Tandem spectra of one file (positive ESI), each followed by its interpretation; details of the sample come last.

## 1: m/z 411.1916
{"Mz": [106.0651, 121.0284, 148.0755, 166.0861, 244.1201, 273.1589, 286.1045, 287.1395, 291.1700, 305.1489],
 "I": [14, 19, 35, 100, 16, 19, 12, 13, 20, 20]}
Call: Ion formula probably C23H27N2O5+. RT = 5.5 min.
Peak assignments: 106.0651: C7H8N+; 121.0284: C7H5O2+; 148.0755: C9H10NO+; 166.0861: C9H12NO2+; 244.1201: C14H16N2O2+•; 273.1589: C16H21N2O2+; 287.1395: C16H19N2O3+; 291.1700: C16H23N2O3+; 305.1489: C16H21N2O4+

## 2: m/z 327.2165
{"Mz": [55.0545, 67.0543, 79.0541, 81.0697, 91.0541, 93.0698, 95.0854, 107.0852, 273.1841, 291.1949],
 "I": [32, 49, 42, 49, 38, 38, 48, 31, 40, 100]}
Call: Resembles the [M+H-H2O]+ spectrum of FA 18:2;O3 (m/z 311.2217); the precursor differs by +O. That gives C18H31O5+. Suggests an extra oxygen (hydroxylated or oxidized form). The link is tentative. RT = 5.4 min.
Peak assignments: 55.0545: C4H7+; 67.0543: C5H7+; 79.0541: C6H7+; 81.0697: C6H9+; 91.0541: C7H7+; 93.0698: C7H9+; 95.0854: C7H11+; 107.0852: C8H11+; 273.1841: C18H25O2+ (loss of 3 H2O); 291.1949: C18H27O3+ (loss of 2 H2O)

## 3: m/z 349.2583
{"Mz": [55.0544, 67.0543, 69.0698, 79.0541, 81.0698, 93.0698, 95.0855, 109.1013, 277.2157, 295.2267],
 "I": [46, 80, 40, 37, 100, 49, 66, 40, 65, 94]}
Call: Ion C18H37O6+, likely [M+H]+ of C18H36O6; structure open. Class: Fatty Acyls. RT = 5.4 min.
Ranked candidates for C18H36O6 [M+H]+: 9,10,12,13-Tetrahydroxyoctadecanoic acid, CCCCCC(O)C(O)CC(O)C(O)CCCCCCCC(=O)O 0.19; O=C(O)CCCCCCCC(O)CCC(O)C(O)CCCCCO (in silico) 0.05; other 0.76
Peak assignments: 55.0544: C4H7+; 67.0543: C5H7+; 69.0698: C5H9+; 79.0541: C6H7+; 81.0698: C6H9+; 93.0698: C7H9+; 95.0855: C7H11+; 109.1013: C8H13+; 277.2157: C18H29O2+ (loss of H8O4); 295.2267: C18H31O3+ (loss of 3 H2O)

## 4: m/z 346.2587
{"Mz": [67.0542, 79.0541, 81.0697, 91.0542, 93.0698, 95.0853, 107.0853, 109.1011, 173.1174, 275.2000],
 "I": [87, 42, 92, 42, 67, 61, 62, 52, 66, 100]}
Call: Ion C18H36NO5+, likely [M+NH4]+ of C18H32O5; structure open. Class: Fatty Acyls. RT = 5.4 min.
Peak assignments: 67.0542: C5H7+; 79.0541: C6H7+; 81.0697: C6H9+; 91.0542: C7H7+; 93.0698: C7H9+; 95.0853: C7H11+; 107.0853: C8H11+; 109.1011: C8H13+; 173.1174: C9H17O3+; 275.2000: C18H27O2+ (loss of H9NO3)

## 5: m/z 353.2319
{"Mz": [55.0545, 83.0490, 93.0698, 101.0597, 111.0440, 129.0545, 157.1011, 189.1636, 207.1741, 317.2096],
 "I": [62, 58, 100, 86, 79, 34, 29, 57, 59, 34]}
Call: Composition C20H33O5+; not identified further. RT = 5.5 min.
Peak assignments: 55.0545: C4H7+; 83.0490: C5H7O+; 93.0698: C7H9+; 101.0597: C5H9O2+; 111.0440: C6H7O2+; 129.0545: C6H9O3+; 157.1011: C12H13+; 189.1636: C14H21+; 207.1741: C14H23O+; 317.2096: C20H29O3+ (loss of 2 H2O)

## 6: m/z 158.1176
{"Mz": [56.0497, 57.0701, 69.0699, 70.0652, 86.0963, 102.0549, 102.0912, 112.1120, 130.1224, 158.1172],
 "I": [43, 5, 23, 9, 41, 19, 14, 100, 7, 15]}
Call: Ion C8H16NO2+, likely [M+H]+ of C8H15NO2; structure open. RT = 5.5 min.
Ranked candidates for C8H15NO2 [M+H]+: 2-(ethenylamino)-4-methylpentanoic acid, C=CNC(CC(C)C)C(=O)O 0.13; 2-methyl-4-(2-methylpropyl)-1,3-oxazolidin-5-one, CC(C)CC1NC(C)OC1=O 0.04; other 0.83
Peak assignments: 56.0497: C3H6N+; 57.0701: C4H9+; 69.0699: C5H9+ (loss of C3H7NO2); 70.0652: C4H8N+ (loss of C4H8O2); 86.0963: C5H12N+ (loss of C3H4O2); 102.0549: C4H8NO2+ (loss of C4H8); 102.0912: C5H12NO+ (loss of C3H4O); 112.1120: C7H14N+ (loss of CH2O2); 130.1224: C7H16NO+ (loss of CO); 158.1172: C8H16NO2+ precursor

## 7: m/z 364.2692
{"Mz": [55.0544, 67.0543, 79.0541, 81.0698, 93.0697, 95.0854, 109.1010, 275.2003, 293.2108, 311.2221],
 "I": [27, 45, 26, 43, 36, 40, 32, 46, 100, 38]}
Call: Ion C18H38NO6+, likely [M+NH4]+ of C18H34O6; structure open. Class: Fatty Acyls. RT = 5.4 min.
Ranked candidates for C18H34O6 [M+NH4]+: Phloionic acid, O=C(O)CCCCCCCC(O)C(O)CCCCCCCC(=O)O 0.46; other 0.54
Peak assignments: 55.0544: C4H7+; 67.0543: C5H7+; 79.0541: C6H7+; 81.0698: C6H9+; 93.0697: C7H9+; 95.0854: C7H11+; 109.1010: C8H13+; 275.2003: C18H27O2+ (loss of H11NO4); 293.2108: C18H29O3+ (loss of H9NO3); 311.2221: C18H31O4+ (loss of 2 H2O + NH3)

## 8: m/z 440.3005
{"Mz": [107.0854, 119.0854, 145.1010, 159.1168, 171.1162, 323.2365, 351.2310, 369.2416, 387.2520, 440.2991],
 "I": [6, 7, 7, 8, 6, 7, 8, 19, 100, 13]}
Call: Level 3: related to the [M+NH4]+ ion of 3-Dehydrocholic acid, CC(CCC(=O)O)C1CCC2C3C(O)CC4CC(=O)CCC4(C)C3CC(O)C12C, with +O (+15.9949 Da). That gives C24H38O6 ([M+NH4]+). Most simply an extra oxygen (hydroxylated or oxidized form), position undetermined. The link is tentative. RT = 5.4 min.
Peak assignments: 107.0854: C8H11+; 119.0854: C9H11+; 145.1010: C11H13+; 159.1168: C12H15+; 171.1162: C13H15+; 351.2310: C24H31O2+ (loss of H11NO4); 369.2416: C24H33O3+ (loss of H9NO3); 387.2520: C24H35O4+ (loss of 2 H2O + NH3); 440.2991: C24H42NO6+ precursor

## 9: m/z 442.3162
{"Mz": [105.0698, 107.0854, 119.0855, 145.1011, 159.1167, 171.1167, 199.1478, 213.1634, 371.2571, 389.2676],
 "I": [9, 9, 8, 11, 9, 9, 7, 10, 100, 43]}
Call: Composition C24H44NO6+; not identified further. Class: Steroids and steroid derivatives. RT = 5.5 min.
Peak assignments: 105.0698: C8H9+; 107.0854: C8H11+; 119.0855: C9H11+; 145.1011: C11H13+; 159.1167: C12H15+; 171.1167: C13H15+; 199.1478: C15H19+; 213.1634: C16H21+; 371.2571: C24H35O3+ (loss of H9NO3); 389.2676: C24H37O4+ (loss of 2 H2O + NH3)

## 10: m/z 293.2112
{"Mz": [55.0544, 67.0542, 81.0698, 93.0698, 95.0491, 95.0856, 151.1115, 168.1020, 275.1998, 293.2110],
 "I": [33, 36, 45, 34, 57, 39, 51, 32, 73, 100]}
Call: Composition C18H29O3+; not identified further. Class: Fatty Acyls. RT = 5.4 min.
Peak assignments: 55.0544: C4H7+; 67.0542: C5H7+; 81.0698: C6H9+; 93.0698: C7H9+; 95.0491: C6H7O+; 95.0856: C7H11+; 151.1115: C10H15O+; 275.1998: C18H27O2+ (loss of H2O); 293.2110: C18H29O3+ precursor

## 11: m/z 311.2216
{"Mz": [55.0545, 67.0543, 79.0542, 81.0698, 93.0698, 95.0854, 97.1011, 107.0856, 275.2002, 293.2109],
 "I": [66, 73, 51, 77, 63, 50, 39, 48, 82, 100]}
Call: Composition C18H31O4+; not identified further. RT = 5.5 min.
Peak assignments: 55.0545: C4H7+; 67.0543: C5H7+; 79.0542: C6H7+; 81.0698: C6H9+; 93.0698: C7H9+; 95.0854: C7H11+; 97.1011: C7H13+; 107.0856: C8H11+; 275.2002: C18H27O2+ (loss of 2 H2O); 293.2109: C18H29O3+ (loss of H2O)

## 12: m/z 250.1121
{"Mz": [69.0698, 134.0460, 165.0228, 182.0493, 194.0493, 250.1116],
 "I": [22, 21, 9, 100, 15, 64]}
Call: Composition C11H16N5S+; not identified further. Class: Imidazopyrimidines. RT = 5.5 min.
Peak assignments: 69.0698: C5H9+; 134.0460: C5H4N5+; 165.0228: C6H5N4S+ (loss of C5H11N); 182.0493: C6H8N5S+ (loss of C5H8); 194.0493: C7H8N5S+ (loss of C4H8); 250.1116: C11H16N5S+ precursor

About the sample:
Sample origin: Mus musculus
Instrument: Q Exactive
Dataset: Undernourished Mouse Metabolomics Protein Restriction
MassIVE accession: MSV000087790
